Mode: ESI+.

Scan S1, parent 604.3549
89.060 [1000] <C4H9O2+>
133.086 [625] <C6H13O3+>
87.044 [395] <C4H7O2+>
99.044 [306] <C5H7O2+>
155.071 [188] <C8H11O3+>
111.044 [164] <C6H7O2+>
69.034 [145] <C4H5O+>
177.112 [131] <C8H17O4+>
83.049 [103] <C5H7O+>
86.097 [96]
Best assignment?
Ion C26H54NO14+, likely [M+NH4]+ of C26H50O14; structure open. Elutes at 163 s.

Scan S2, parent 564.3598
89.060 [1000] <C4H9O2+>
133.086 [551] <C6H13O3+>
177.112 [119] <C8H17O4+>
87.044 [90] <C4H7O2+>
86.097 [60]
547.147 [60]
70.065 [44]
134.090 [43]
90.063 [42]
131.071 [33]
Annotation?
Composition C24H54NO13+; not identified further. Elutes at 164 s.

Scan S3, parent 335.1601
249.160 [1000] <C14H21N2O2+>
84.081 [784] <C5H10N+>
143.118 [737] <C7H15N2O+>
120.081 [713] <C8H10N+>
291.171 [527] <C16H23N2O3+>
86.097 [291] <C5H12N+>
70.065 [230] <C4H8N+>
166.086 [224] <C9H12NO2+>
275.139 [217] <C15H19N2O3+>
130.087 [214] <C6H12NO2+>
Identity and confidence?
Tentative composition C17H23N2O5+. Elutes at 164 s.

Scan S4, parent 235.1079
235.108 [1000] <precursor>
217.097 [674] <C12H13N2O2+>
191.082 [424] <C10H11N2O2+>
218.101 [121]
189.103 [113] <C11H13N2O+>
147.092 [102] <C9H11N2+>
192.085 [48]
161.107 [31] <C10H13N2+>
91.889 [23]
Best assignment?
Composition C12H15N2O3+; not identified further. Elutes at 165 s.

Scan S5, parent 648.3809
89.060 [1000] <C4H9O2+>
133.086 [539] <C6H13O3+>
87.044 [340] <C4H7O2+>
99.044 [285] <C5H7O2+>
155.071 [148] <C8H11O3+>
111.044 [129] <C6H7O2+>
69.034 [124] <C4H5O+>
177.112 [112] <C8H17O4+>
83.049 [74] <C5H7O+>
125.060 [69] <C7H9O2+>
What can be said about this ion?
Ion C28H58NO15+, likely [M+NH4]+ of C28H54O15; structure open. Elutes at 166 s.
Candidates for C28H54O15 [M+NH4]+, with the chance of each: OCCOCCOCCOCCOCCOCCOC1COC2C(OCCOCCOCCOCCOCCO)COC12 (in silico), p=0.14 | something else, p=0.86

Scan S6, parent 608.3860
89.060 [1000] <C4H9O2+>
133.086 [585] <C6H13O3+>
138.092 [162]
177.113 [145] <C8H17O4+>
87.044 [138] <C4H7O2+>
287.066 [78]
468.140 [76]
269.056 [69]
86.097 [59]
90.063 [53]
What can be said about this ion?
[M+NH4]+ of C26H54O14: HO-PEG13-OH, OCCOCCOCCOCCOCCOCCOCCOCCOCCOCCOCCOCCOCCO. Class: Organooxygen compounds. Elutes at 167 s.
Candidates for C26H54O14 [M+NH4]+, with the chance of each: HO-PEG13-OH, OCCOCCOCCOCCOCCOCCOCCOCCOCCOCCOCCOCCOCCO, p=0.94 | something else, p=0.06

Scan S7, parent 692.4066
89.060 [1000] <C4H9O2+>
133.086 [557] <C6H13O3+>
99.044 [281] <C5H7O2+>
87.044 [253] <C4H7O2+>
86.097 [199]
70.065 [157]
111.044 [157] <C6H7O2+>
155.071 [148] <C8H11O3+>
110.072 [143]
69.034 [126] <C4H5O+>
What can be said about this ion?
Ion C30H62NO16+, likely [M+NH4]+ of C30H58O16; structure open. Elutes at 170 s.
Candidates for C30H58O16 [M+NH4]+, with the chance of each: OCCOCCOCCOCCOCCOCCOC1COC2C(OCCOCCOCCOCCOCCOCCO)COC12 (in silico), p=0.13 | O=C(O)CCCCC(=O)OCCOCCOCCOCCOCCOCCOCCOCCOCCOCCOCCOCCO, p=0.05 | O=C(CCCCC(=O)OCCOCCOCCOCCOCCOCCO)OCCOCCOCCOCCOCCOCCO (in silico), p=0.03 | something else, p=0.79

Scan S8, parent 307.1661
164.071 [1000] <C9H10NO2+>
138.092 [337] <C8H12NO+>
182.082 [270] <C9H12NO3+>
152.071 [172] <C8H10NO2+>
165.074 [107]
136.076 [101] <C8H10NO+>
307.166 [64] <precursor>
170.081 [61] <C8H12NO3+>
126.092 [49] <C7H12NO+>
124.076 [47] <C7H10NO+>
Identity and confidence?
Composition C16H23N2O4+; not identified further. Elutes at 170 s.

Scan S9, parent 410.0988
410.099 [1000] <precursor>
392.088 [674] <C20H14N3O6+>
374.077 [322] <C20H12N3O5+>
393.091 [151]
375.081 [76]
330.087 [45] <C19H12N3O3+>
239.045 [45] <C13H7N2O3+>
331.071 [40] <C19H11N2O4+>
327.123 [34]
86.097 [33]
Identity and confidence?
Ion C20H16N3O7+, likely [M+H]+ of C20H15N3O7; structure open. Elutes at 175 s.

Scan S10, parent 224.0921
224.092 [1000] <precursor>
136.040 [842] <C7H6NO2+>
206.082 [812] <C11H12NO3+>
71.049 [133]
154.050 [109] <C7H8NO3+>
207.085 [104]
137.043 [57]
108.045 [45] <C6H6NO+>
110.060 [39]
180.102 [37] <C10H14NO2+>
What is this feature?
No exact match. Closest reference: N-Acetyl Mesalazine, CC(=O)Nc1ccc(O)c(C(=O)O)c1 ([M+H]+ 196.0604), shifted by +28.0313 (+C2H4). That gives C11H13NO4 ([M+H]+). Elutes at 178 s.

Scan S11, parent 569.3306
101.071 [1000] <C4H9N2O+>
339.166 [945] <C15H23N4O5+>
86.097 [497] <C5H12N+>
183.113 [467] <C9H15N2O2+>
84.045 [424] <C4H6NO+>
211.108 [254] <C10H15N2O3+>
72.081 [234] <C4H10N+>
118.086 [146] <C5H12NO2+>
70.066 [137] <C4H8N+>
340.170 [132]
Best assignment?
Ion C26H45N6O8+, likely [M+H]+ of C26H44N6O8; structure open. Class: Polypeptides. Elutes at 180 s.
Candidates for C26H44N6O8 [M+H]+, with the chance of each: CCC(C)C(NC(=O)C(CCC(N)=O)NC(=O)C(NC(=O)C1CCC(=O)N1)C(C)C)C(=O)NC(C(=O)O)C(C)C (in silico), p=0.06 | CC(C)CC(NC(=O)C(CCC(N)=O)NC(=O)C(NC(=O)C1CCC(=O)N1)C(C)C)C(=O)NC(C(=O)O)C(C)C (in silico), p=0.05 | something else, p=0.89

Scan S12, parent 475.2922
229.155 [1000] <C11H21N2O3+>
70.065 [676] <C4H8N+>
120.081 [215] <C8H10N+>
72.081 [157] <C4H10N+>
230.158 [106]
322.038 [93]
219.149 [90] <C13H19N2O+>
247.144 [36]
Annotation?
Ion C25H39N4O5+, likely [M+H]+ of C25H38N4O5; structure open. Elutes at 183 s.
Candidates for C25H38N4O5 [M+H]+, with the chance of each: CCC(C)C(NC(=O)C1CCCN1C(=O)C(Cc1ccccc1)NC(=O)C(N)C(C)C)C(=O)O (in silico), p=0.08 | CC(C)CC(NC(=O)C1CCCN1C(=O)C(Cc1ccccc1)NC(=O)C(N)C(C)C)C(=O)O (in silico), p=0.07 | something else, p=0.85

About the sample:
Species: Homo sapiens
Acquired on: Q Exactive
Study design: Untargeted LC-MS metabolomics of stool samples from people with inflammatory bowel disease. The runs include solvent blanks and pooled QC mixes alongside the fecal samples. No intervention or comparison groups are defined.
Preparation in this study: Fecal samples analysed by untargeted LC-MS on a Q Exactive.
Clinical group: inflammatory bowel disease
Material: feces
Dataset: IBD Stool Samples Metabolomics
